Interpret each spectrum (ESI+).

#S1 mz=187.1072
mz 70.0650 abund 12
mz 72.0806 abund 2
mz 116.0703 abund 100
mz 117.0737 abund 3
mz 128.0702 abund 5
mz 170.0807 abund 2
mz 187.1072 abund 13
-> Ion formula C8H15N2O3+; adduct and structure open. Likely class: Carboxylic acids and derivatives. RT = 0.4 min.
Annotated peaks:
- m/z 187.1072 precursor
- m/z 128.0702 C6H10NO2+ loss of C2H5NO
- m/z 116.0703 C5H10NO2+ loss of C3H5NO
- m/z 70.0650 C4H8N+

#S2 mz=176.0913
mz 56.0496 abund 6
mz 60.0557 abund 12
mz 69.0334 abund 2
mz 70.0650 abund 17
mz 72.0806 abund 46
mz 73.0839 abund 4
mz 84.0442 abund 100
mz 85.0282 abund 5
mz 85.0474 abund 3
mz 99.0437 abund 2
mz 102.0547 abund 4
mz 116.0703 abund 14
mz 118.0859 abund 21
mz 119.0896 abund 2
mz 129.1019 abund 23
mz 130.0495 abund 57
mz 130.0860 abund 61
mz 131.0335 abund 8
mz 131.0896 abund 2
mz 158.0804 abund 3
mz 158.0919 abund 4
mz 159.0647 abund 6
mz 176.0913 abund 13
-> C7H14NO4+; most likely C7H13NO4 as [M+H]+. No structure assigned. Likely class: Carboxylic acids and derivatives. RT = 0.4 min.
Possible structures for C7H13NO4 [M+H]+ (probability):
- Poly(gamma-ethyl L-glutamate), CCOC(=O)CCC(N)C(=O)O 12%
- not listed 88%
Annotated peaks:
- m/z 176.0913 precursor
- m/z 159.0647 C7H11O4+ loss of NH3
- m/z 131.0335 C5H7O4+ loss of C2H7N
- m/z 130.0860 C6H12NO2+ loss of CH2O2
- m/z 130.0495 C5H8NO3+ loss of C2H6O
- m/z 118.0859 C5H12NO2+ loss of C2H2O2
- m/z 116.0703 C5H10NO2+ loss of C2H4O2
- m/z 102.0547 C4H8NO2+ loss of C3H6O2
- m/z 85.0282 C4H5O2+ loss of C3H9NO2
- m/z 84.0442 C4H6NO+ loss of C3H8O3
- m/z 72.0806 C4H10N+
- m/z 70.0650 C4H8N+
- m/z 56.0496 C3H6N+

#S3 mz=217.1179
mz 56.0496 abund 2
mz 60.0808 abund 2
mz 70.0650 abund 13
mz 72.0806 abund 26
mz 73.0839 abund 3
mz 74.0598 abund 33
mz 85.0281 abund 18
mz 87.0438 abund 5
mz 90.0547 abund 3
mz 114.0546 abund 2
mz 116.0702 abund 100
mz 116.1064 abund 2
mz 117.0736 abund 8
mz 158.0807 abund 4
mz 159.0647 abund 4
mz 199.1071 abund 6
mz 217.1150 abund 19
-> Level 3: C9H16N2O4 | [M+H]+ | H-thr-pro-oh or isomer | CC(O)C(N)C(=O)N1CCCC1C(=O)O. Belongs to Organic acids and derivatives / Carboxylic acids and derivatives. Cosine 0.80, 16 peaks. RT = 0.4 min.
Annotated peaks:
- m/z 199.1071 C9H15N2O3+ loss of H2O
- m/z 158.0807 C7H12NO3+ loss of C2H5NO
- m/z 116.0702 C5H10NO2+
- m/z 114.0546 C5H8NO2+
- m/z 90.0547 C3H8NO2+
- m/z 74.0598 C3H8NO+
- m/z 72.0806 C4H10N+
- m/z 70.0650 C4H8N+
- m/z 56.0496 C3H6N+

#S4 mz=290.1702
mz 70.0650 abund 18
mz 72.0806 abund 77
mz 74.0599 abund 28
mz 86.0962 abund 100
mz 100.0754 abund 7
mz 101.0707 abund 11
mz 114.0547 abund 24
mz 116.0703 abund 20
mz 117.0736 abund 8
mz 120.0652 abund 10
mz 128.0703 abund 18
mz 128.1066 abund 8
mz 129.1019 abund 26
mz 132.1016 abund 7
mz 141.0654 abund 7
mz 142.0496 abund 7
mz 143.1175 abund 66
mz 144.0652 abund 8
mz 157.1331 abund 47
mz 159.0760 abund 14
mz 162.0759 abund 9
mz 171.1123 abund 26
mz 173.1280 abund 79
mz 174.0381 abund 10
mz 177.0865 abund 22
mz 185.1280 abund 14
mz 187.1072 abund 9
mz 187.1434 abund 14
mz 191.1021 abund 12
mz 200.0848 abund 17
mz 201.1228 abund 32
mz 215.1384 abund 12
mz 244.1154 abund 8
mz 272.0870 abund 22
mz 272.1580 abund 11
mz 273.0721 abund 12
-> C12H24N3O5+; most likely C12H23N3O5 as [M+H]+. No structure assigned. RT = 0.4 min.
Annotated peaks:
- m/z 215.1384 C10H19N2O3+ loss of C2H5NO2
- m/z 201.1228 C9H17N2O3+ loss of C3H7NO2
- m/z 191.1021 C7H15N2O4+ loss of C5H9NO
- m/z 187.1434 C9H19N2O2+
- m/z 187.1072 C8H15N2O3+
- m/z 185.1280 C9H17N2O2+
- m/z 177.0865 C6H13N2O4+
- m/z 173.1280 C8H17N2O2+
- m/z 171.1123 C8H15N2O2+
- m/z 162.0759 C6H12NO4+
- m/z 159.0760 C6H11N2O3+
- m/z 157.1331 C8H17N2O+
- m/z 144.0652 C6H10NO3+
- m/z 143.1175 C7H15N2O+
- m/z 142.0496 C6H8NO3+
- m/z 141.0654 C6H9N2O2+
- m/z 132.1016 C6H14NO2+
- m/z 129.1019 C6H13N2O+
- m/z 128.1066 C7H14NO+
- m/z 128.0703 C6H10NO2+
- m/z 120.0652 C4H10NO3+
- m/z 116.0703 C5H10NO2+
- m/z 114.0547 C5H8NO2+
- m/z 101.0707 C4H9N2O+
- m/z 100.0754 C5H10NO+
- m/z 86.0962 C5H12N+
- m/z 74.0599 C3H8NO+
- m/z 72.0806 C4H10N+
- m/z 70.0650 C4H8N+

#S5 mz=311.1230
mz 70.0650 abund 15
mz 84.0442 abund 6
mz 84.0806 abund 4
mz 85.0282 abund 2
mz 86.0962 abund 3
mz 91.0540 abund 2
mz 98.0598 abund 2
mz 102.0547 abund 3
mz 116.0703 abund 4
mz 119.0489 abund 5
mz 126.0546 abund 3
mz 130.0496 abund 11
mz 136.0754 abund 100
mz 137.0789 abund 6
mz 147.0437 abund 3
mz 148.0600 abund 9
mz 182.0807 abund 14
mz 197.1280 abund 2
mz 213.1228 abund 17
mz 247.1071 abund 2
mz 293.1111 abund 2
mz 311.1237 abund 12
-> C14H19N2O6+; most likely C14H18N2O6 as [M+H]+. No structure assigned. Likely class: Carboxylic acids and derivatives. RT = 0.4 min.
Possible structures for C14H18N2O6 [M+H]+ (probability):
- tyrosylglutamic acid, NC(Cc1ccc(O)cc1)C(=O)NC(CCC(=O)O)C(=O)O 49%
- not listed 51%
Annotated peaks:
- m/z 311.1237 precursor
- m/z 213.1228 C10H17N2O3+ loss of C4H2O3
- m/z 182.0807 C9H12NO3+
- m/z 148.0600 C5H10NO4+
- m/z 136.0754 C8H10NO+
- m/z 130.0496 C5H8NO3+
- m/z 119.0489 C8H7O+
- m/z 84.0806 C5H10N+
- m/z 84.0442 C4H6NO+
- m/z 70.0650 C4H8N+

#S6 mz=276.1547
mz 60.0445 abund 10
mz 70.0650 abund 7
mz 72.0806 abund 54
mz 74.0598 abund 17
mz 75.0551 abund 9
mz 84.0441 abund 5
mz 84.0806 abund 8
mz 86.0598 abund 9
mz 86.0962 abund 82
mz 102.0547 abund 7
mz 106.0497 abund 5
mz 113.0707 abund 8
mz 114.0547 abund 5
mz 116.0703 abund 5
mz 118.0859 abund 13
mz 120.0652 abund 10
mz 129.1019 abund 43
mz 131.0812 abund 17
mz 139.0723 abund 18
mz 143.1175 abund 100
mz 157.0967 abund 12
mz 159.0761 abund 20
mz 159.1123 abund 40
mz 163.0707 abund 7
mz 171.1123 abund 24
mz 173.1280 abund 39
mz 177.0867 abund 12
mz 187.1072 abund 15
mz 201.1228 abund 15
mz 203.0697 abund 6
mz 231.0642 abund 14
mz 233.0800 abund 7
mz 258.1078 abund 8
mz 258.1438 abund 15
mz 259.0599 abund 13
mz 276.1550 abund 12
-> C11H22N3O5+; most likely C11H21N3O5 as [M+H]+. No structure assigned. RT = 0.4 min.
Annotated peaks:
- m/z 276.1550 precursor
- m/z 258.1438 C11H20N3O4+ loss of H2O
- m/z 201.1228 C9H17N2O3+ loss of C2H5NO2
- m/z 187.1072 C8H15N2O3+ loss of C3H7NO2
- m/z 177.0867 C6H13N2O4+ loss of C5H9NO
- m/z 173.1280 C8H17N2O2+
- m/z 171.1123 C8H15N2O2+
- m/z 163.0707 C5H11N2O4+
- m/z 159.1123 C7H15N2O2+
- m/z 159.0761 C6H11N2O3+
- m/z 157.0967 C7H13N2O2+
- m/z 143.1175 C7H15N2O+
- m/z 131.0812 C5H11N2O2+
- m/z 129.1019 C6H13N2O+
- m/z 120.0652 C4H10NO3+
- m/z 118.0859 C5H12NO2+
- m/z 116.0703 C5H10NO2+
- m/z 114.0547 C5H8NO2+
- m/z 113.0707 C5H9N2O+
- m/z 106.0497 C3H8NO3+
- m/z 102.0547 C4H8NO2+
- m/z 86.0962 C5H12N+
- m/z 86.0598 C4H8NO+
- m/z 84.0806 C5H10N+
- m/z 84.0441 C4H6NO+
- m/z 75.0551 C2H7N2O+
- m/z 74.0598 C3H8NO+
- m/z 72.0806 C4H10N+
- m/z 70.0650 C4H8N+
- m/z 60.0445 C2H6NO+

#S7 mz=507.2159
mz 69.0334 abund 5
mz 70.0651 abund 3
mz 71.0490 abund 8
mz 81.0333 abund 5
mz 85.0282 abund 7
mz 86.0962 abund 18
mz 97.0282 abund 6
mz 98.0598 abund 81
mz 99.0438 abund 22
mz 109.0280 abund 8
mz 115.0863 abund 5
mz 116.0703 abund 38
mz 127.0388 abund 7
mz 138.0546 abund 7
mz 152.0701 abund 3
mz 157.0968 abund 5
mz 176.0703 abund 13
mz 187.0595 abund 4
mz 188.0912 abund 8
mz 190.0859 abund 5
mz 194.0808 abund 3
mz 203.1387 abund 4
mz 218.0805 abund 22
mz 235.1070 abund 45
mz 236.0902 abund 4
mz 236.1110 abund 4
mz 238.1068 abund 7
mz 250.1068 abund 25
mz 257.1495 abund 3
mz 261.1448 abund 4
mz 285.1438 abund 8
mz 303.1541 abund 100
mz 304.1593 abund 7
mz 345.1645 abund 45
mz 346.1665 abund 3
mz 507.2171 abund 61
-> C21H35N2O12+; most likely C21H34N2O12 as [M+H]+. No structure assigned. RT = 0.4 min.
Possible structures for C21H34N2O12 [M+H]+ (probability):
- COC1=C(NC(CCC(N)=O)COC2OC(COC(C)=O)C(O)C(O)C2O)CC(O)(CO)CC1=O (in silico) 13%
- not listed 87%
Annotated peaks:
- m/z 507.2171 precursor
- m/z 345.1645 C15H25N2O7+
- m/z 303.1541 C13H23N2O6+
- m/z 285.1438 C13H21N2O5+
- m/z 250.1068 C13H16NO4+
- m/z 238.1068 C12H16NO4+
- m/z 236.0902 C12H14NO4+
- m/z 235.1070 C12H15N2O3+
- m/z 218.0805 C12H12NO3+
- m/z 190.0859 C11H12NO2+
- m/z 188.0912 C8H14NO4+
- m/z 176.0703 C10H10NO2+
- m/z 157.0968 C7H13N2O2+
- m/z 138.0546 C7H8NO2+
- m/z 127.0388 C6H7O3+
- m/z 116.0703 C5H10NO2+
- m/z 115.0863 C5H11N2O+
- m/z 109.0280 C6H5O2+
- m/z 99.0438 C5H7O2+
- m/z 98.0598 C5H8NO+
- m/z 97.0282 C5H5O2+
- m/z 86.0962 C5H12N+
- m/z 85.0282 C4H5O2+
- m/z 81.0333 C5H5O+
- m/z 71.0490 C4H7O+
- m/z 69.0334 C4H5O+

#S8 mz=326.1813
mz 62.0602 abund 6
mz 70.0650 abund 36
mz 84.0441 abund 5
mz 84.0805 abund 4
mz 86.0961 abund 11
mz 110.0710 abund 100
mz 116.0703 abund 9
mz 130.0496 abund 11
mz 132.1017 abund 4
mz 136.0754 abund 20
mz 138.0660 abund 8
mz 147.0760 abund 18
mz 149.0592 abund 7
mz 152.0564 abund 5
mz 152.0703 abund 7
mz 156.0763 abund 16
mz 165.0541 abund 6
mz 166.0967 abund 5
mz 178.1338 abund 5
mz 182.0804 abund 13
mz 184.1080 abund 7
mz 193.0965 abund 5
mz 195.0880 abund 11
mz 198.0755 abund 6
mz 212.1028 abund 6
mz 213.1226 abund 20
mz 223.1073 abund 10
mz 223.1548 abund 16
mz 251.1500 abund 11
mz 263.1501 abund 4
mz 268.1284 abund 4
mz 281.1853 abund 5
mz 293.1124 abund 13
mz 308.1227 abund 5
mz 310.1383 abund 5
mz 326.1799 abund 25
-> C14H24N5O4+; most likely C14H23N5O4 as [M+H]+. No structure assigned. RT = 0.4 min.
Possible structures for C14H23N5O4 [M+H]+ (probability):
- CC(C)CC(N)C(=O)NC(Cc1cnc[nH]1)C(=O)NCC(=O)O 5%
- CC(C)CC(NC(=O)C(N)Cc1cnc[nH]1)C(=O)NCC(=O)O 5%
- not listed 90%
Annotated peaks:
- m/z 326.1799 precursor
- m/z 268.1284 C12H18N3O4+ loss of C2H6N2
- m/z 263.1501 C13H19N4O2+ loss of CH5NO2
- m/z 251.1500 C12H19N4O2+ loss of C2H5NO2
- m/z 223.1548 C11H19N4O+
- m/z 223.1073 C11H15N2O3+
- m/z 213.1226 C10H17N2O3+
- m/z 212.1028 C9H14N3O3+
- m/z 198.0755 C9H12NO4+
- m/z 195.0880 C8H11N4O2+
- m/z 193.0965 C10H13N2O2+
- m/z 184.1080 C8H14N3O2+
- m/z 182.0804 C9H12NO3+
- m/z 178.1338 C10H16N3+
- m/z 166.0967 C8H12N3O+
- m/z 165.0541 C9H9O3+
- m/z 156.0763 C6H10N3O2+
- m/z 152.0703 C8H10NO2+
- m/z 152.0564 C5H6N5O+
- m/z 149.0592 C9H9O2+
- m/z 147.0760 C5H11N2O3+
- m/z 138.0660 C6H8N3O+
- m/z 136.0754 C8H10NO+
- m/z 132.1017 C6H14NO2+
- m/z 130.0496 C5H8NO3+
- m/z 116.0703 C5H10NO2+
- m/z 110.0710 C5H8N3+
- m/z 86.0961 C5H12N+
- m/z 84.0805 C5H10N+
- m/z 84.0441 C4H6NO+
- m/z 70.0650 C4H8N+
- m/z 62.0602 C2H8NO+

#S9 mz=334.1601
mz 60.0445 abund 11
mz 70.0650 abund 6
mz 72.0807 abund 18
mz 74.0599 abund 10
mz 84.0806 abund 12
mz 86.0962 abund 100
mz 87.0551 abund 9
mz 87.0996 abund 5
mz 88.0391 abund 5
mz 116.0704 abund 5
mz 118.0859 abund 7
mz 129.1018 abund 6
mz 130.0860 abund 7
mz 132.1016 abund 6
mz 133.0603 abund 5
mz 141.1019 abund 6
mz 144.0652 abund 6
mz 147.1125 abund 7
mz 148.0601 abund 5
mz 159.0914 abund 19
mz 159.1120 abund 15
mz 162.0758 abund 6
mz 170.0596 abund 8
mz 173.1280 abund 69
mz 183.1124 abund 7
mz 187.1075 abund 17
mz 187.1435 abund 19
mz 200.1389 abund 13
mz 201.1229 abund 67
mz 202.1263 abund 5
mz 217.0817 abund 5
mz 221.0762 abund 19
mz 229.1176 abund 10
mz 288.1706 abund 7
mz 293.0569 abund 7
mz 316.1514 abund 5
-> C13H24N3O7+; most likely C13H23N3O7 as [M+H]+. No structure assigned. RT = 0.4 min.
Annotated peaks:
- m/z 229.1176 C10H17N2O4+
- m/z 221.0762 C7H13N2O6+
- m/z 217.0817 C8H13N2O5+
- m/z 201.1229 C9H17N2O3+
- m/z 200.1389 C9H18N3O2+
- m/z 187.1435 C9H19N2O2+
- m/z 187.1075 C8H15N2O3+
- m/z 183.1124 C9H15N2O2+
- m/z 173.1280 C8H17N2O2+
- m/z 170.0596 C11H8NO+
- m/z 162.0758 C6H12NO4+
- m/z 159.1120 C7H15N2O2+
- m/z 159.0914 C10H11N2+
- m/z 148.0601 C5H10NO4+
- m/z 147.1125 C6H15N2O2+
- m/z 144.0652 C6H10NO3+
- m/z 141.1019 C7H13N2O+
- m/z 133.0603 C4H9N2O3+
- m/z 132.1016 C6H14NO2+
- m/z 130.0860 C6H12NO2+
- m/z 129.1018 C6H13N2O+
- m/z 118.0859 C5H12NO2+
- m/z 116.0704 C5H10NO2+
- m/z 88.0391 C3H6NO2+
- m/z 87.0551 C3H7N2O+
- m/z 86.0962 C5H12N+
- m/z 84.0806 C5H10N+
- m/z 74.0599 C3H8NO+
- m/z 72.0807 C4H10N+
- m/z 70.0650 C4H8N+
- m/z 60.0445 C2H6NO+

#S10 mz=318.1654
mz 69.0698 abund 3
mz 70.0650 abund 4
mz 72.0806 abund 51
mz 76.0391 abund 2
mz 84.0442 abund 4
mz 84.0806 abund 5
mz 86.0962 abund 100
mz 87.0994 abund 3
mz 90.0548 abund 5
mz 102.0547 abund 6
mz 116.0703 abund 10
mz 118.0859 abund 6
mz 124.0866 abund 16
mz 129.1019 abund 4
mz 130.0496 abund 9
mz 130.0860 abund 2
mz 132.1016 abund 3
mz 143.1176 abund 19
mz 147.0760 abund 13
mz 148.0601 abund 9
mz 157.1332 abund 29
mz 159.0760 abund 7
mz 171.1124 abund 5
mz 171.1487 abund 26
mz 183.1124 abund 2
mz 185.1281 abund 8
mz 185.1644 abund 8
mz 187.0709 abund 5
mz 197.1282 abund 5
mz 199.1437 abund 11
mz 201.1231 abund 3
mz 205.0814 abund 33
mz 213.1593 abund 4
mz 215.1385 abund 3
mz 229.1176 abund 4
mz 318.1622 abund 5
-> C13H24N3O6+; most likely C13H23N3O6 as [M+H]+. No structure assigned. RT = 0.5 min.
Annotated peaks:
- m/z 318.1622 precursor
- m/z 205.0814 C7H13N2O5+
- m/z 199.1437 C10H19N2O2+
- m/z 197.1282 C10H17N2O2+
- m/z 187.0709 C7H11N2O4+
- m/z 185.1644 C10H21N2O+
- m/z 185.1281 C9H17N2O2+
- m/z 171.1487 C9H19N2O+
- m/z 171.1124 C8H15N2O2+
- m/z 159.0760 C6H11N2O3+
- m/z 157.1332 C8H17N2O+
- m/z 148.0601 C5H10NO4+
- m/z 147.0760 C5H11N2O3+
- m/z 143.1176 C7H15N2O+
- m/z 130.0496 C5H8NO3+
- m/z 129.1019 C6H13N2O+
- m/z 124.0866 C6H10N3+
- m/z 118.0859 C5H12NO2+
- m/z 116.0703 C5H10NO2+
- m/z 102.0547 C4H8NO2+
- m/z 90.0548 C3H8NO2+
- m/z 86.0962 C5H12N+
- m/z 84.0806 C5H10N+
- m/z 84.0442 C4H6NO+
- m/z 72.0806 C4H10N+
- m/z 70.0650 C4H8N+

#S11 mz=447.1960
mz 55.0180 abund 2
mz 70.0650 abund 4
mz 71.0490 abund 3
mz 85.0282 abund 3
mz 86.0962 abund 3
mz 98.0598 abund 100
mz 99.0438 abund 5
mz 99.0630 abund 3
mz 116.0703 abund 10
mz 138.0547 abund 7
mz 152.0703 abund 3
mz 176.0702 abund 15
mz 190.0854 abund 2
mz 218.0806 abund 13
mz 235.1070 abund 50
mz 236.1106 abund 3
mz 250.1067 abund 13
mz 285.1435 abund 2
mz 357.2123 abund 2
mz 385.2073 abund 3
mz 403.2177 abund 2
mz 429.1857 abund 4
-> C19H31N2O10+; most likely C19H30N2O10 as [M+H]+. No structure assigned. RT = 0.5 min.
Annotated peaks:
- m/z 250.1067 C13H16NO4+
- m/z 235.1070 C12H15N2O3+
- m/z 218.0806 C12H12NO3+
- m/z 176.0702 C10H10NO2+
- m/z 138.0547 C7H8NO2+
- m/z 116.0703 C5H10NO2+
- m/z 99.0438 C5H7O2+
- m/z 98.0598 C5H8NO+

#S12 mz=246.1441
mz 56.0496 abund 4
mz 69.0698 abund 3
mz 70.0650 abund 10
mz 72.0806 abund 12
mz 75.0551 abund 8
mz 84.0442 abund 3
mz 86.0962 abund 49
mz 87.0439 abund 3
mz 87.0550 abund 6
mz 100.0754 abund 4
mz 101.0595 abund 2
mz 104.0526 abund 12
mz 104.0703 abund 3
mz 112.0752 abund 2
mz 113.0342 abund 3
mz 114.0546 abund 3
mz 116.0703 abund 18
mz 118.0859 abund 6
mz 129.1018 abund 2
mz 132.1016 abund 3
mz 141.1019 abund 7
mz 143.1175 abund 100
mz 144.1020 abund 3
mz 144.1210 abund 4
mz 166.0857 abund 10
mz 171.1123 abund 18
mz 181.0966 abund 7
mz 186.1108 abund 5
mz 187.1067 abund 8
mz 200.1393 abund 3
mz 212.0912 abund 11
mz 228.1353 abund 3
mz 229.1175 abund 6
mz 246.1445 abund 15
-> C10H20N3O4+; most likely C10H19N3O4 as [M+H]+. No structure assigned. Likely class: Carboxylic acids and derivatives. RT = 0.5 min.
Annotated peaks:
- m/z 246.1445 precursor
- m/z 229.1175 C10H17N2O4+ loss of NH3
- m/z 187.1067 C8H15N2O3+ loss of C2H5NO
- m/z 181.0966 C9H13N2O2+ loss of CH7NO2
- m/z 171.1123 C8H15N2O2+ loss of C2H5NO2
- m/z 166.0857 C9H12NO2+ loss of CH8N2O2
- m/z 143.1175 C7H15N2O+
- m/z 141.1019 C7H13N2O+
- m/z 118.0859 C5H12NO2+
- m/z 116.0703 C5H10NO2+
- m/z 87.0550 C3H7N2O+
- m/z 86.0962 C5H12N+
- m/z 75.0551 C2H7N2O+
- m/z 72.0806 C4H10N+
- m/z 70.0650 C4H8N+
- m/z 56.0496 C3H6N+

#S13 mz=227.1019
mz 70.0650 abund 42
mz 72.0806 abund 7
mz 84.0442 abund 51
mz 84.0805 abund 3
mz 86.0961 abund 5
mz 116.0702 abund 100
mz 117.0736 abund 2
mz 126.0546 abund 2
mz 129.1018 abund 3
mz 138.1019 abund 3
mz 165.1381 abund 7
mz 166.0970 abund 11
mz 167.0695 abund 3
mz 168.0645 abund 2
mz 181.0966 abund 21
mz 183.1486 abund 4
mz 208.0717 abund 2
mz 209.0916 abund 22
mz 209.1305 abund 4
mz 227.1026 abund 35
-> Neutral formula C10H14N2O4 ([M+H]+); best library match PyroGlu-Pro, SMILES O=C1CCC(C(=O)N2CCCC2C(=O)O)N1. Compound class: Carboxylic acids and derivatives. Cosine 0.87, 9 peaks. RT = 0.5 min.
Annotated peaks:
- m/z 227.1026 precursor
- m/z 209.0916 C10H13N2O3+ loss of H2O
- m/z 181.0966 C9H13N2O2+ loss of CH2O2
- m/z 167.0695 C9H11O3+ loss of CH4N2O
- m/z 126.0546 C6H8NO2+
- m/z 116.0702 C5H10NO2+
- m/z 86.0961 C5H12N+
- m/z 84.0805 C5H10N+
- m/z 84.0442 C4H6NO+ (piece *C1CCC(=O)N1)
- m/z 72.0806 C4H10N+
- m/z 70.0650 C4H8N+ pyrrolinium (proline/pyrrolidine immonium)

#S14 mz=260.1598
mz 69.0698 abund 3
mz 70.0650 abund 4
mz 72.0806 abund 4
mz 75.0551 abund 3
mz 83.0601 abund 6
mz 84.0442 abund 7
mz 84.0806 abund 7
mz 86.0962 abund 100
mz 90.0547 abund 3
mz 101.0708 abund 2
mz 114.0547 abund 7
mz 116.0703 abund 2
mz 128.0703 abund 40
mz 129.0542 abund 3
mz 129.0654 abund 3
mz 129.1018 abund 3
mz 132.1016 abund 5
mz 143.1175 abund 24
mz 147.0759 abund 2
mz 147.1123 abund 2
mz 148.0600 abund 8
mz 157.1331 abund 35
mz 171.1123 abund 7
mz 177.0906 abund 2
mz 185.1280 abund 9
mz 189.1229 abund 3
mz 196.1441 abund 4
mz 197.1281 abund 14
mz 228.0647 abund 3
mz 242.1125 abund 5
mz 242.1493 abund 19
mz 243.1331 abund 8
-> C11H22N3O4+; most likely C11H21N3O4 as [M+H]+. No structure assigned. RT = 0.5 min.
Annotated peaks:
- m/z 243.1331 C11H19N2O4+ loss of NH3
- m/z 242.1493 C11H20N3O3+ loss of H2O
- m/z 197.1281 C10H17N2O2+ loss of CH5NO2
- m/z 185.1280 C9H17N2O2+ loss of C2H5NO2
- m/z 171.1123 C8H15N2O2+ loss of C3H7NO2
- m/z 157.1331 C8H17N2O+
- m/z 148.0600 C5H10NO4+
- m/z 143.1175 C7H15N2O+
- m/z 132.1016 C6H14NO2+
- m/z 128.0703 C6H10NO2+
- m/z 114.0547 C5H8NO2+
- m/z 86.0962 C5H12N+
- m/z 84.0806 C5H10N+
- m/z 84.0442 C4H6NO+
- m/z 83.0601 C4H7N2+
- m/z 70.0650 C4H8N+

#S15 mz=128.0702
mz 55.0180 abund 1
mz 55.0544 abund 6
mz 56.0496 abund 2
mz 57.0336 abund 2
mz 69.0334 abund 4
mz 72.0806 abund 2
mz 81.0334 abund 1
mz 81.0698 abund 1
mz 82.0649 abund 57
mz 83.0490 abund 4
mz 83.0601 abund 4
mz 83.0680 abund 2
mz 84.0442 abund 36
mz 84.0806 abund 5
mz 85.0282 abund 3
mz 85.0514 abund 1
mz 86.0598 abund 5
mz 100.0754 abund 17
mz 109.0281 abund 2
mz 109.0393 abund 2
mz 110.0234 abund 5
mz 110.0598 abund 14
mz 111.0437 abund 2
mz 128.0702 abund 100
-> Level 3: related to the [M+H-H2O]+ ion of 5-aminopentanoate, NCCCCC(=O)O, with +CO (+27.9949 Da). (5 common, 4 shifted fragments) That gives C6H10NO2+. The link is tentative. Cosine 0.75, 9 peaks. Possibly an in-source product of S14. RT = 0.5 min.
Annotated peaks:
- m/z 128.0702 precursor
- m/z 111.0437 C6H7O2+ loss of NH3
- m/z 110.0598 C6H8NO+ loss of H2O
- m/z 100.0754 C5H10NO+ loss of CO
- m/z 86.0598 C4H8NO+ loss of C2H2O
- m/z 85.0282 C4H5O2+ loss of C2H5N
- m/z 84.0442 C4H6NO+ loss of C2H4O
- m/z 83.0490 C5H7O+ loss of CH3NO
- m/z 82.0649 C5H8N+ loss of CH2O2
- m/z 72.0806 C4H10N+ loss of C2O2
- m/z 57.0336 C3H5O+ loss of C3H5NO
- m/z 56.0496 C3H6N+ loss of C3H4O2
- m/z 55.0544 C4H7+ loss of C2H3NO2

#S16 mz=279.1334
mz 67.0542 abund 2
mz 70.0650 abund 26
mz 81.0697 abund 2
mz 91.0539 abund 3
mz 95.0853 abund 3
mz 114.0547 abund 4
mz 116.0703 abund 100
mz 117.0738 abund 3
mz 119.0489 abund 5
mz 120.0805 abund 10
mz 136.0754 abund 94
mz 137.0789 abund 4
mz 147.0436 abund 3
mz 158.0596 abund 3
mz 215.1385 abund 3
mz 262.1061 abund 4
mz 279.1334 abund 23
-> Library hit: tyrosyl-proline; C14H18N2O4; [M+H]+; c1(O)ccc(CC(N)C(=O)N2CCCC2C(=O)O)cc1. Isomers are not excluded. Class: Carboxylic acids and derivatives. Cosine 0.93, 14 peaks. RT = 0.5 min.
Annotated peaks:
- m/z 279.1334 precursor
- m/z 262.1061 C14H16NO4+ loss of NH3
- m/z 147.0436 C9H7O2+
- m/z 136.0754 C8H10NO+ tyrosine immonium
- m/z 120.0805 C8H10N+ phenylalanine immonium
- m/z 119.0489 C8H7O+
- m/z 116.0703 C5H10NO2+ (piece *N1CCCC1C(=O)O)
- m/z 114.0547 C5H8NO2+ (piece *N1CCCC1C(=O)O)
- m/z 91.0539 C7H7+ benzyl/tropylium
- m/z 70.0650 C4H8N+ pyrrolinium (proline/pyrrolidine immonium)

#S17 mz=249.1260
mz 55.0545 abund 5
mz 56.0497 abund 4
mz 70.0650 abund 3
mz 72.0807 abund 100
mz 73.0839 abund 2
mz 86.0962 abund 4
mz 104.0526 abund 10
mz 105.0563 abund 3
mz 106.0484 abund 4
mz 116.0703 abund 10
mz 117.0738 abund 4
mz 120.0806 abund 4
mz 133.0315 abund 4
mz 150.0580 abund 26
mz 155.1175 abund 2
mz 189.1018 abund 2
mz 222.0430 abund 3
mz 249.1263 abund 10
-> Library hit: CSCCC(NC(=O)C(N)C(C)C)C(=O)O; C10H20N2O3S; [M+H]+. A positional isomer or stereoisomer could give the same spectrum. Belongs to Organic acids and derivatives / Carboxylic acids and derivatives. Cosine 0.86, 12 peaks. RT = 0.5 min.
Annotated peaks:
- m/z 249.1263 precursor
- m/z 155.1175 C8H15N2O+ loss of C2H6O2S
- m/z 150.0580 C5H12NO2S+ (piece *NC(CCSC)C(=O)O)
- m/z 133.0315 C5H9O2S+ (piece *C(CCSC)C(=O)O)
- m/z 104.0526 C4H10NS+
- m/z 86.0962 C5H12N+
- m/z 72.0807 C4H10N+ valine immonium
- m/z 70.0650 C4H8N+
- m/z 56.0497 C3H6N+
- m/z 55.0545 C4H7+

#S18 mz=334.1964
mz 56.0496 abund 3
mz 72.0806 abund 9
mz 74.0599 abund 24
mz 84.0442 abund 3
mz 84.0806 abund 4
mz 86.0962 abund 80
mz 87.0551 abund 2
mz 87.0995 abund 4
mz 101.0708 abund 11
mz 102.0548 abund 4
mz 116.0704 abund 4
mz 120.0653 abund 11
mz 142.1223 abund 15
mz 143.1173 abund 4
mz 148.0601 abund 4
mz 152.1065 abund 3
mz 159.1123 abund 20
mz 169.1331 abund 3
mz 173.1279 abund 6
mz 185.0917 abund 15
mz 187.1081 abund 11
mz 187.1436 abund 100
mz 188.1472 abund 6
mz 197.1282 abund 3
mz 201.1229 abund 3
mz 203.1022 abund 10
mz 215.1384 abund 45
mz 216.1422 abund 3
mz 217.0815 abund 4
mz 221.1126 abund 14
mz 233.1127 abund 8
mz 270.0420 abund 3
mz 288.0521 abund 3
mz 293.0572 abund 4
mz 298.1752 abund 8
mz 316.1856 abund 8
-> C14H28N3O6+; most likely C14H27N3O6 as [M+H]+. No structure assigned. Likely class: Polypeptides. RT = 0.5 min.
Possible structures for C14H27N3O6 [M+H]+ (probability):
- Thr-Leu-Thr, CC(C)CC(NC(=O)C(N)C(C)O)C(=O)NC(C(=O)O)C(C)O 19%
- Thr-Ile-Thr, CCC(C)C(NC(=O)C(N)C(C)O)C(=O)NC(C(=O)O)C(C)O 11%
- not listed 70%
Annotated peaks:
- m/z 316.1856 C14H26N3O5+ loss of H2O
- m/z 298.1752 C14H24N3O4+ loss of 2 H2O
- m/z 233.1127 C9H17N2O5+
- m/z 221.1126 C8H17N2O5+
- m/z 217.0815 C8H13N2O5+
- m/z 215.1384 C10H19N2O3+
- m/z 203.1022 C8H15N2O4+
- m/z 187.1436 C9H19N2O2+
- m/z 187.1081 C8H15N2O3+
- m/z 185.0917 C8H13N2O3+
- m/z 173.1279 C8H17N2O2+
- m/z 159.1123 C7H15N2O2+
- m/z 143.1173 C7H15N2O+
- m/z 142.1223 C8H16NO+
- m/z 120.0653 C4H10NO3+
- m/z 116.0704 C5H10NO2+
- m/z 102.0548 C4H8NO2+
- m/z 101.0708 C4H9N2O+
- m/z 86.0962 C5H12N+
- m/z 84.0806 C5H10N+
- m/z 74.0599 C3H8NO+
- m/z 72.0806 C4H10N+

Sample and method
Sample origin: Alternaria
Instrument: Q Exactive
Extract: ethyl acetate
Material: fungal culture extract
Method: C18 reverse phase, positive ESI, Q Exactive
Time: 3 weeks
Project: Chemical and Genetic Fungal Diversity
